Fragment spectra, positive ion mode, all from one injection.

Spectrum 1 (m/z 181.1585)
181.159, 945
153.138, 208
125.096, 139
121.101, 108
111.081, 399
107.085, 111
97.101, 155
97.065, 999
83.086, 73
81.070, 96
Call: Main product ions: 125.096 C8H13O+, 121.101 C9H13+, 111.081 C7H11O+, 107.085 C8H11+, 97.101 C7H13+, 97.065 C6H9O+. Composition C12H21O+; not identified further. Class: Organooxygen compounds. (p = 1.00). Eluted at 5.2 min.

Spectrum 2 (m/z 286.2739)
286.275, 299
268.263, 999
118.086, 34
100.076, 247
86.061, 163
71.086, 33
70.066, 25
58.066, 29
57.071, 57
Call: Likely formula C17H35NO2 ([M+H]+, ion C17H36NO2+). (p = 0.90). Eluted at 5.2 min.

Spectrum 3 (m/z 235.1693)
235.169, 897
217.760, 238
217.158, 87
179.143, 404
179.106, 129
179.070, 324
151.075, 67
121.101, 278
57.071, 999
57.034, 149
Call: Likely formula C15H22O2 ([M+H]+, ion C15H23O2+). (p = 0.95). Eluted at 5.1 min.

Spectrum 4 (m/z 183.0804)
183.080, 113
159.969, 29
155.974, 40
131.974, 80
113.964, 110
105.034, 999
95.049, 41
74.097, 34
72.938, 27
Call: [M+H]+ of C13H10O: Benzophenone, O=C(c1ccccc1)c1ccccc1. Class: Benzene and substituted derivatives. (p = 0.96). Eluted at 5.2 min.
Structure candidates for C13H10O [M+H]+, most likely first: Benzophenone, O=C(c1ccccc1)c1ccccc1, p=96%; not listed, p=4%

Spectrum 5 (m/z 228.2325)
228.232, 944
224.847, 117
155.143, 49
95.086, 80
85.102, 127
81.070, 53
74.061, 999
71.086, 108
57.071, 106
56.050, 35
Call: Main product ions: 85.102 C6H13+, 74.061 C3H8NO+, 71.086 C5H11+, 57.071 C4H9+. Likely formula C14H29NO ([M+H]+, ion C14H30NO+). (p = 0.99). Eluted at 5.1 min.
Structure candidates for C14H29NO [M+H]+, most likely first: Tetradecanamide, CCCCCCCCCCCCCC(N)=O, p=26%; N-undecylpropanamide, CCCCCCCCCCCNC(=O)CC, p=7%; N-(9-methyldecyl)propanamide, CCC(=O)NCCCCCCCCC(C)C, p=7%; not listed, p=60%

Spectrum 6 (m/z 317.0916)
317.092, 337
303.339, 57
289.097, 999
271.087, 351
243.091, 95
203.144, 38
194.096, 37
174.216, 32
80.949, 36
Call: Likely formula C19H12N2O3 ([M+H]+, ion C19H13N2O3+). (p = 0.99). Eluted at 5.2 min.
Structure candidates for C19H12N2O3 [M+H]+, most likely first: 1-benzoyl-9H-pyrido[3,4-b]indole-3-carboxylic acid, O=C(O)c1cc2c([nH]c3ccccc32)c(C(=O)c2ccccc2)n1, p=44%; O=Cc1c2[nH]c3ccc(O)cc3c2cc2[nH]c3ccc(O)cc3c12, p=7%; O=Cc1c2[nH]c3ccc(O)cc3c2cc2[nH]c3c(O)cccc3c12, p=7%; O=Cc1c2[nH]c3c(O)cccc3c2cc2[nH]c3ccc(O)cc3c12, p=5%; not listed, p=37%

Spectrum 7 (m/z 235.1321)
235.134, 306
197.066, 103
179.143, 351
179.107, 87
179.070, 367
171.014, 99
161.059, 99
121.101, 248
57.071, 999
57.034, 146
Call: Likely formula C14H18O3 ([M+H]+, ion C14H19O3+). (p = 0.93). Eluted at 5.1 min.

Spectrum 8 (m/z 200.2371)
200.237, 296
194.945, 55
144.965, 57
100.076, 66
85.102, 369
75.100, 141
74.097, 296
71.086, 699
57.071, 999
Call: Composition C13H30N+; not identified further. Class: Organonitrogen compounds. (p = 1.00). Eluted at 5.1 min.

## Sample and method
Species: Bacillus subtilis
Mass spectrometer: Q Exactive HF
Preparation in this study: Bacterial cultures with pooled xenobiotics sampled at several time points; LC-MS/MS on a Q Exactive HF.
Time: time point 2
Method: Q Exactive HF
Title: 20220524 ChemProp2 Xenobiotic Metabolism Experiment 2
Tags: cyproconazole, Asulam, sulfamethoxazole, sulfadimethoxine
Accession: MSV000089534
